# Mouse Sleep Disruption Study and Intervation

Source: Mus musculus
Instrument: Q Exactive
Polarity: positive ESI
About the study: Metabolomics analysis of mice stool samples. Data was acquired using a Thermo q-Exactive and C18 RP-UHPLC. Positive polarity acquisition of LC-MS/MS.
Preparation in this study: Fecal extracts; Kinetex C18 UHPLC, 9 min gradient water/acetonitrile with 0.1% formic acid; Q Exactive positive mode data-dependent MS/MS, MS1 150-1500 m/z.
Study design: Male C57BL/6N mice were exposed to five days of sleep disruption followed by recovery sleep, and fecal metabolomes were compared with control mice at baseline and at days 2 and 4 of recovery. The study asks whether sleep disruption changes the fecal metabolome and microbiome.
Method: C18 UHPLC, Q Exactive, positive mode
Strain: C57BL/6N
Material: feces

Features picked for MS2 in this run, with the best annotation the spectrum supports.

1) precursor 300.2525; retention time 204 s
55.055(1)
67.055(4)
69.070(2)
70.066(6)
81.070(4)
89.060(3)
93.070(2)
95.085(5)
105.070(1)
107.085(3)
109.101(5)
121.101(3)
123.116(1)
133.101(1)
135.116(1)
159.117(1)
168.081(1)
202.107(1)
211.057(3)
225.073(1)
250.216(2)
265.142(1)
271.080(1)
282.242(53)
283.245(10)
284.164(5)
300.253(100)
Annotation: Likely formula C17H33NO3 ([M+H]+, ion C17H34NO3+). (p = 0.91).
Peak assignments: m/z 67.055 C5H7+; m/z 70.066 C4H8N+; m/z 81.070 C6H9+; m/z 95.085 C7H11+; m/z 107.085 C8H11+; m/z 109.101 C8H13+; m/z 282.242 C17H32NO2+ (loss of H2O); m/z 300.253 C17H34NO3+ precursor

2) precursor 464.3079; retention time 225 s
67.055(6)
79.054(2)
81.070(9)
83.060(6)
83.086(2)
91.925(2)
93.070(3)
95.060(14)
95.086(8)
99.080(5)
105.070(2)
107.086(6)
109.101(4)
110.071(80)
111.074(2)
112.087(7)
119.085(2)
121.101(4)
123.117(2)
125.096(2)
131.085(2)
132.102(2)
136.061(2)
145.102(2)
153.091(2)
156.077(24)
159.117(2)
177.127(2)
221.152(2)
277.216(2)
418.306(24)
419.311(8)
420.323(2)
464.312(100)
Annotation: The ion is C25H42N3O5+. Likely class: Carboxylic acids and derivatives. (p = 0.98).
Peak assignments: m/z 67.055 C5H7+; m/z 81.070 C6H9+; m/z 83.060 C4H7N2+; m/z 95.060 C5H7N2+; m/z 95.086 C7H11+; m/z 99.080 C6H11O+; m/z 107.086 C8H11+; m/z 109.101 C8H13+; m/z 110.071 C5H8N3+; m/z 112.087 C5H10N3+; m/z 156.077 C6H10N3O2+; m/z 418.306 C24H40N3O3+ (loss of CH2O2); m/z 464.312 C25H42N3O5+ precursor

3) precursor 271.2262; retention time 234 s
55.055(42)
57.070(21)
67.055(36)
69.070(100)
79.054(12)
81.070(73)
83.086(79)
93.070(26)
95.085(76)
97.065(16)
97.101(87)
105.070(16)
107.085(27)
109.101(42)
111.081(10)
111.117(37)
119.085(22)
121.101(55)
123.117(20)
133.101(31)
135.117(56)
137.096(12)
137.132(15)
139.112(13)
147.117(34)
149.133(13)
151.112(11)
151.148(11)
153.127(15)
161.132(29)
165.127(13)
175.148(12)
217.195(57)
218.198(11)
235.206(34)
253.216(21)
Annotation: The ion is C16H31O3+. Likely class: Fatty Acyls. (p = 1.00).
Peak assignments: m/z 55.055 C4H7+; m/z 57.070 C4H9+; m/z 67.055 C5H7+; m/z 69.070 C5H9+; m/z 79.054 C6H7+; m/z 81.070 C6H9+; m/z 83.086 C6H11+; m/z 93.070 C7H9+; m/z 95.085 C7H11+; m/z 97.065 C6H9O+; m/z 97.101 C7H13+; m/z 105.070 C8H9+; m/z 107.085 C8H11+; m/z 109.101 C8H13+; m/z 111.081 C7H11O+; m/z 111.117 C8H15+; m/z 119.085 C9H11+; m/z 123.117 C9H15+; m/z 133.101 C10H13+; m/z 135.117 C10H15+; m/z 137.096 C9H13O+; m/z 137.132 C10H17+; m/z 139.112 C9H15O+; m/z 147.117 C11H15+; m/z 149.133 C11H17+; m/z 151.148 C11H19+; m/z 153.127 C10H17O+; m/z 175.148 C13H19+ (loss of C3H12O3); m/z 217.195 C16H25+ (loss of 3 H2O); m/z 235.206 C16H27O+ (loss of 2 H2O); m/z 253.216 C16H29O2+ (loss of H2O)

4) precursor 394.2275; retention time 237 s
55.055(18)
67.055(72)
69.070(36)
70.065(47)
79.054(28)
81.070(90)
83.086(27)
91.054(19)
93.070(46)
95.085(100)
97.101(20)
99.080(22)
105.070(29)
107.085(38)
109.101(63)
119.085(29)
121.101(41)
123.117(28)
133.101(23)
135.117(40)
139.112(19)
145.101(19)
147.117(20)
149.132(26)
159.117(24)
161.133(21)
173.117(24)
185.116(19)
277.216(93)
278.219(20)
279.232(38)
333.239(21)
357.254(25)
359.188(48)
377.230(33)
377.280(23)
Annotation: The ion is C18H36NO6S+. (p = 0.97).
Peak assignments: m/z 55.055 C4H7+; m/z 67.055 C5H7+; m/z 69.070 C5H9+; m/z 79.054 C6H7+; m/z 81.070 C6H9+; m/z 83.086 C6H11+; m/z 91.054 C7H7+; m/z 93.070 C7H9+; m/z 95.085 C7H11+; m/z 97.101 C7H13+; m/z 99.080 C6H11O+; m/z 105.070 C8H9+; m/z 107.085 C8H11+; m/z 109.101 C8H13+; m/z 119.085 C9H11+; m/z 123.117 C9H15+; m/z 133.101 C10H13+; m/z 135.117 C10H15+; m/z 139.112 C9H15O+; m/z 145.101 C11H13+; m/z 147.117 C11H15+; m/z 149.132 C11H17+; m/z 159.117 C12H15+; m/z 161.133 C12H17+; m/z 173.117 C9H17O3+; m/z 185.116 C10H17O3+; m/z 359.188 C18H31O5S+ (loss of H2O + NH3)

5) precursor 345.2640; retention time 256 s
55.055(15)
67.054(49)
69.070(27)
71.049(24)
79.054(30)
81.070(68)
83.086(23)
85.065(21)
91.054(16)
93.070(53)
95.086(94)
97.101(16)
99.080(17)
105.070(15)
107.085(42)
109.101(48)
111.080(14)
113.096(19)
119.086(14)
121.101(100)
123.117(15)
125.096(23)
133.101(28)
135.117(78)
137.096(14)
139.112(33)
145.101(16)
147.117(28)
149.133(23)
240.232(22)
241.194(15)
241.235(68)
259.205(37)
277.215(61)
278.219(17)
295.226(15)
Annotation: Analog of FA 18:1;O2; mass difference +30.0106, +CH2O. (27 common, 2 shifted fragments) That gives C19H36O5 ([M+H]+). The formula is firmer than the structure.
Peak assignments: m/z 55.055 C4H7+; m/z 67.054 C5H7+; m/z 69.070 C5H9+; m/z 71.049 C4H7O+; m/z 79.054 C6H7+; m/z 81.070 C6H9+; m/z 83.086 C6H11+; m/z 85.065 C5H9O+; m/z 91.054 C7H7+; m/z 93.070 C7H9+; m/z 95.086 C7H11+; m/z 97.101 C7H13+; m/z 99.080 C6H11O+; m/z 105.070 C8H9+; m/z 107.085 C8H11+; m/z 109.101 C8H13+; m/z 111.080 C7H11O+; m/z 113.096 C7H13O+; m/z 119.086 C9H11+; m/z 123.117 C9H15+; m/z 125.096 C8H13O+; m/z 135.117 C10H15+; m/z 137.096 C9H13O+; m/z 139.112 C9H15O+; m/z 145.101 C11H13+; m/z 147.117 C11H15+; m/z 149.133 C11H17+

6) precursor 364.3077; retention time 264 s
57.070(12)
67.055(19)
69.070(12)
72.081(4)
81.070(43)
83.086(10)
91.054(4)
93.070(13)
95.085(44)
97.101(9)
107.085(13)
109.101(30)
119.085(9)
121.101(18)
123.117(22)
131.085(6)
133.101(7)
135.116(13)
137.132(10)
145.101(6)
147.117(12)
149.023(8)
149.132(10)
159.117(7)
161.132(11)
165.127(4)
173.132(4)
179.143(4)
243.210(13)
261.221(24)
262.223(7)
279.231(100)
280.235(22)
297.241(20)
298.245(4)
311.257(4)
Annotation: Likely formula C19H38O5 ([M+NH4]+, ion C19H42NO5+). Likely class: Fatty Acyls. (p = 0.99).
Peak assignments: m/z 57.070 C4H9+; m/z 67.055 C5H7+; m/z 69.070 C5H9+; m/z 81.070 C6H9+; m/z 83.086 C6H11+; m/z 91.054 C7H7+; m/z 93.070 C7H9+; m/z 95.085 C7H11+; m/z 97.101 C7H13+; m/z 107.085 C8H11+; m/z 109.101 C8H13+; m/z 119.085 C9H11+; m/z 123.117 C9H15+; m/z 131.085 C10H11+; m/z 133.101 C10H13+; m/z 135.116 C10H15+; m/z 137.132 C10H17+; m/z 145.101 C11H13+; m/z 147.117 C11H15+; m/z 149.132 C11H17+; m/z 159.117 C12H15+; m/z 161.132 C12H17+; m/z 165.127 C11H17O+; m/z 261.221 C18H29O+; m/z 279.231 C18H31O2+ (loss of CH11NO3); m/z 297.241 C18H33O3+ (loss of CH9NO2)

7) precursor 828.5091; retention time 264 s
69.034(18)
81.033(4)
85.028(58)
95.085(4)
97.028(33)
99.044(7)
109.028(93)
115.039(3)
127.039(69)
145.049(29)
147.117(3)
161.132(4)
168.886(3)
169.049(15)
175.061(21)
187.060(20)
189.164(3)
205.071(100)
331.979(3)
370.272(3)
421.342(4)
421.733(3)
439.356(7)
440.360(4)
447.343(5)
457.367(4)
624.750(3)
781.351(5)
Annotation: Likely formula C43H70O14 ([M+NH4]+, ion C43H74NO14+). Likely class: Prenol lipids. (p = 0.96).
Peak assignments: m/z 69.034 C4H5O+; m/z 81.033 C5H5O+; m/z 85.028 C4H5O2+; m/z 95.085 C7H11+; m/z 97.028 C5H5O2+; m/z 99.044 C5H7O2+; m/z 109.028 C6H5O2+; m/z 127.039 C6H7O3+; m/z 145.049 C6H9O4+; m/z 169.049 C8H9O4+; m/z 175.061 C7H11O5+; m/z 187.060 C8H11O5+; m/z 205.071 C8H13O6+; m/z 439.356 C30H47O2+; m/z 457.367 C30H49O3+

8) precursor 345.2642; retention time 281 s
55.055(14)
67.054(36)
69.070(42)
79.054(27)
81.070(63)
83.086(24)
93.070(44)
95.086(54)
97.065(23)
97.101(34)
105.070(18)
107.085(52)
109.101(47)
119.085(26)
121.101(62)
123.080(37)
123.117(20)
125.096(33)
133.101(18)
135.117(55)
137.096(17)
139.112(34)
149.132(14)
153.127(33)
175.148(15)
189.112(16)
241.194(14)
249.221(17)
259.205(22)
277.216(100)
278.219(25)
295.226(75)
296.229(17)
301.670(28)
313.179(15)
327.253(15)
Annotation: Likely formula C19H36O5 ([M+H]+, ion C19H37O5+). Likely class: Fatty Acyls. (p = 0.97).
Peak assignments: m/z 55.055 C4H7+; m/z 67.054 C5H7+; m/z 69.070 C5H9+; m/z 79.054 C6H7+; m/z 81.070 C6H9+; m/z 83.086 C6H11+; m/z 93.070 C7H9+; m/z 95.086 C7H11+; m/z 97.065 C6H9O+; m/z 97.101 C7H13+; m/z 105.070 C8H9+; m/z 107.085 C8H11+; m/z 109.101 C8H13+; m/z 119.085 C9H11+; m/z 123.080 C8H11O+; m/z 123.117 C9H15+; m/z 125.096 C8H13O+; m/z 133.101 C10H13+; m/z 135.117 C10H15+; m/z 137.096 C9H13O+; m/z 139.112 C9H15O+; m/z 149.132 C11H17+; m/z 153.127 C10H17O+; m/z 175.148 C13H19+; m/z 189.112 C9H17O4+; m/z 241.194 C18H25+; m/z 249.221 C17H29O+ (loss of C2H8O4); m/z 259.205 C18H27O+ (loss of CH10O4); m/z 277.216 C18H29O2+ (loss of CH8O3); m/z 295.226 C18H31O3+ (loss of CH6O2); m/z 327.253 C19H35O4+ (loss of H2O)

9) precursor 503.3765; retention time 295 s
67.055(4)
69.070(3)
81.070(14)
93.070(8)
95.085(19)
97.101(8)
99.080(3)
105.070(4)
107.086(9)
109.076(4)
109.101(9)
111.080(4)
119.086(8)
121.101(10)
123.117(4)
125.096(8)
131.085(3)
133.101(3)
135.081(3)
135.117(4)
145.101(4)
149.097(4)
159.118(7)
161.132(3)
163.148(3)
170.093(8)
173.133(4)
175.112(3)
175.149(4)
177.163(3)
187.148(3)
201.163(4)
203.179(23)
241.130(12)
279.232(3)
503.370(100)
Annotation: The ion is C31H51O5+. (p = 0.97).
Peak assignments: m/z 67.055 C5H7+; m/z 69.070 C5H9+; m/z 81.070 C6H9+; m/z 93.070 C7H9+; m/z 95.085 C7H11+; m/z 97.101 C7H13+; m/z 99.080 C6H11O+; m/z 105.070 C8H9+; m/z 107.086 C8H11+; m/z 109.101 C8H13+; m/z 111.080 C7H11O+; m/z 119.086 C9H11+; m/z 123.117 C9H15+; m/z 125.096 C8H13O+; m/z 131.085 C10H11+; m/z 133.101 C10H13+; m/z 135.081 C9H11O+; m/z 135.117 C10H15+; m/z 145.101 C11H13+; m/z 149.097 C10H13O+; m/z 159.118 C12H15+; m/z 161.132 C12H17+; m/z 163.148 C12H19+; m/z 173.133 C13H17+; m/z 175.112 C12H15O+; m/z 175.149 C13H19+; m/z 177.163 C13H21+; m/z 187.148 C14H19+; m/z 201.163 C15H21+; m/z 203.179 C15H23+; m/z 279.232 C18H31O2+; m/z 503.370 C31H51O5+ precursor

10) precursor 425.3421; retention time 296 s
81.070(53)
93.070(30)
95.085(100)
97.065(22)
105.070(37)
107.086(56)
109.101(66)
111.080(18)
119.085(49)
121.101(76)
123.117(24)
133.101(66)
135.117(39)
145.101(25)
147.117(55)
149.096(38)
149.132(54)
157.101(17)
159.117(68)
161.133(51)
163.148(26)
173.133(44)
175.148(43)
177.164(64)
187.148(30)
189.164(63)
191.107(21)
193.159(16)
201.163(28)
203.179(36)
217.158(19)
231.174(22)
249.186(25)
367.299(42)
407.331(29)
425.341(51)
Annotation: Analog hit: a known compound | CC(=CCCC(C)C1CCC2(C)C3=CCC4C(C)(C)C(=O)CCC4(C)C3CCC12C)C(=O)O | [M+H]+ | delta -30.0106 | -CH2O. 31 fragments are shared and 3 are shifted. Likely C29H44O2, observed as [M+H]+. The formula is firmer than the structure.
Peak assignments: m/z 81.070 C6H9+; m/z 93.070 C7H9+; m/z 95.085 C7H11+; m/z 105.070 C8H9+; m/z 107.086 C8H11+; m/z 109.101 C8H13+; m/z 111.080 C7H11O+; m/z 119.085 C9H11+; m/z 123.117 C9H15+; m/z 133.101 C10H13+; m/z 135.117 C10H15+; m/z 145.101 C11H13+; m/z 147.117 C11H15+; m/z 149.096 C10H13O+; m/z 149.132 C11H17+; m/z 159.117 C12H15+; m/z 161.133 C12H17+; m/z 163.148 C12H19+; m/z 173.133 C13H17+; m/z 175.148 C13H19+; m/z 177.164 C13H21+; m/z 187.148 C14H19+; m/z 189.164 C14H21+; m/z 201.163 C15H21+; m/z 203.179 C15H23+; m/z 217.158 C15H21O+; m/z 249.186 C16H25O2+; m/z 407.331 C29H43O+ (loss of H2O); m/z 425.341 C29H45O2+ precursor

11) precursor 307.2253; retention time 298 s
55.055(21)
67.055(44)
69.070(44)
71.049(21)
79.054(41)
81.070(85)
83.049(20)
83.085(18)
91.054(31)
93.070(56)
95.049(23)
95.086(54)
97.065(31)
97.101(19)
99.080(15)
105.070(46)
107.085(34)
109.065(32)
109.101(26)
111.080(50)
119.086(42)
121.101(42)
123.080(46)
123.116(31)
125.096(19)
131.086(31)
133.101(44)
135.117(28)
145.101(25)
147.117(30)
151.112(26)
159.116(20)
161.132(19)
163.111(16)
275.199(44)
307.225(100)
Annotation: The ion is C19H31O3+. (p = 1.00).
Peak assignments: m/z 55.055 C4H7+; m/z 67.055 C5H7+; m/z 69.070 C5H9+; m/z 71.049 C4H7O+; m/z 79.054 C6H7+; m/z 81.070 C6H9+; m/z 83.049 C5H7O+; m/z 83.085 C6H11+; m/z 91.054 C7H7+; m/z 93.070 C7H9+; m/z 95.049 C6H7O+; m/z 95.086 C7H11+; m/z 97.065 C6H9O+; m/z 97.101 C7H13+; m/z 99.080 C6H11O+; m/z 105.070 C8H9+; m/z 107.085 C8H11+; m/z 109.065 C7H9O+; m/z 109.101 C8H13+; m/z 111.080 C7H11O+; m/z 119.086 C9H11+; m/z 123.080 C8H11O+; m/z 123.116 C9H15+; m/z 125.096 C8H13O+; m/z 131.086 C10H11+; m/z 133.101 C10H13+; m/z 135.117 C10H15+; m/z 145.101 C11H13+; m/z 147.117 C11H15+; m/z 151.112 C10H15O+; m/z 159.116 C12H15+; m/z 161.132 C12H17+; m/z 163.111 C11H15O+; m/z 275.199 C18H27O2+ (loss of CH4O); m/z 307.225 C19H31O3+ precursor

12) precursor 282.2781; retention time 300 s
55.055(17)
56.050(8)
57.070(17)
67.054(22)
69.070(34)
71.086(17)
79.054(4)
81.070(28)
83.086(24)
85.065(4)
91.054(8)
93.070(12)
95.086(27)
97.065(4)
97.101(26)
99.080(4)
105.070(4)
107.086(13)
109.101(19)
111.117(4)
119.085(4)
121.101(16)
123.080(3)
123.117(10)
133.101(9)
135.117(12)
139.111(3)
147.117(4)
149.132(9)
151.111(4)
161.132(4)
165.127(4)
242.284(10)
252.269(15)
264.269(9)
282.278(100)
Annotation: The ion is C18H36NO+. (p = 1.00).
Peak assignments: m/z 55.055 C4H7+; m/z 56.050 C3H6N+; m/z 57.070 C4H9+; m/z 67.054 C5H7+; m/z 69.070 C5H9+; m/z 71.086 C5H11+; m/z 79.054 C6H7+; m/z 81.070 C6H9+; m/z 83.086 C6H11+; m/z 85.065 C5H9O+; m/z 91.054 C7H7+; m/z 93.070 C7H9+; m/z 95.086 C7H11+; m/z 97.065 C6H9O+; m/z 97.101 C7H13+; m/z 99.080 C6H11O+; m/z 105.070 C8H9+; m/z 107.086 C8H11+; m/z 109.101 C8H13+; m/z 111.117 C8H15+; m/z 119.085 C9H11+; m/z 123.080 C8H11O+; m/z 123.117 C9H15+; m/z 133.101 C10H13+; m/z 135.117 C10H15+; m/z 139.111 C9H15O+; m/z 147.117 C11H15+; m/z 149.132 C11H17+; m/z 151.111 C10H15O+; m/z 252.269 C17H34N+ (loss of CH2O); m/z 264.269 C18H34N+ (loss of H2O); m/z 282.278 C18H36NO+ precursor

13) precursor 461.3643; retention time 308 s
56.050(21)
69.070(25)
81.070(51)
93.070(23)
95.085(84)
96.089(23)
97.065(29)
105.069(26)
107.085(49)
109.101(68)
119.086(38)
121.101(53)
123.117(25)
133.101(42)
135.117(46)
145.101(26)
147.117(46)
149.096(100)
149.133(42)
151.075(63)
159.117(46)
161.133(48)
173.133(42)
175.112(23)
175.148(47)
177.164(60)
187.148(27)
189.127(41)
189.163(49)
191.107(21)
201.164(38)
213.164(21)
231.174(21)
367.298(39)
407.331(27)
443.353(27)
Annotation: The ion is C29H49O4+. This ion alone may not settle the call. (p = 0.90).
Peak assignments: m/z 69.070 C5H9+; m/z 81.070 C6H9+; m/z 93.070 C7H9+; m/z 95.085 C7H11+; m/z 97.065 C6H9O+; m/z 105.069 C8H9+; m/z 107.085 C8H11+; m/z 109.101 C8H13+; m/z 119.086 C9H11+; m/z 123.117 C9H15+; m/z 133.101 C10H13+; m/z 135.117 C10H15+; m/z 145.101 C11H13+; m/z 147.117 C11H15+; m/z 149.096 C10H13O+; m/z 149.133 C11H17+; m/z 151.075 C9H11O2+; m/z 159.117 C12H15+; m/z 161.133 C12H17+; m/z 173.133 C13H17+; m/z 175.112 C12H15O+; m/z 175.148 C13H19+; m/z 177.164 C13H21+; m/z 187.148 C14H19+; m/z 189.127 C13H17O+; m/z 189.163 C14H21+; m/z 191.107 C12H15O2+; m/z 201.164 C15H21+; m/z 213.164 C16H21+; m/z 231.174 C16H23O+; m/z 367.298 C26H39O+ (loss of C3H10O3); m/z 407.331 C29H43O+ (loss of 3 H2O); m/z 443.353 C29H47O3+ (loss of H2O)

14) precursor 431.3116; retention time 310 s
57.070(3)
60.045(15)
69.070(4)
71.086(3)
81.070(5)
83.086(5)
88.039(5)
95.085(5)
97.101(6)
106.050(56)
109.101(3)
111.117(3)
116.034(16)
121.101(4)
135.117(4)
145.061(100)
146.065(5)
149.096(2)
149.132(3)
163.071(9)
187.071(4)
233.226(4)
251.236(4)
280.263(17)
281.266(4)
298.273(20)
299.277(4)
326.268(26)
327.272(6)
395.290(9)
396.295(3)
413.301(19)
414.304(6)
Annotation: Likely formula C22H42N2O6 ([M+H]+, ion C22H43N2O6+). Likely class: Carboxylic acids and derivatives. (p = 0.98).
Ranked candidates for C22H42N2O6 [M+H]+: N-3-hydroxy-13-methyl-hexadecanoyl glycyl-serine, CC(C)CCCCCCCCCCCC(O)CC(=O)NCC(=O)NC(CO)C(=O)O 0.30; CCCCCCCCCCCCCCC(O)CC(=O)NCC(=O)NC(CO)C(=O)O (in silico) 0.03; CCCC(C)CCCCCCCCCC(O)CC(=O)NCC(=O)NC(CO)C(=O)O 0.03; none of these 0.64
Peak assignments: m/z 60.045 C2H6NO+; m/z 69.070 C5H9+; m/z 81.070 C6H9+; m/z 83.086 C6H11+; m/z 88.039 C3H6NO2+; m/z 95.085 C7H11+; m/z 97.101 C7H13+; m/z 106.050 C3H8NO3+; m/z 116.034 C4H6NO3+; m/z 145.061 C5H9N2O3+; m/z 163.071 C5H11N2O4+; m/z 187.071 C7H11N2O4+; m/z 233.226 C17H29+; m/z 280.263 C18H34NO+; m/z 298.273 C18H36NO2+; m/z 326.268 C19H36NO3+; m/z 395.290 C22H39N2O4+ (loss of 2 H2O); m/z 413.301 C22H41N2O5+ (loss of H2O)
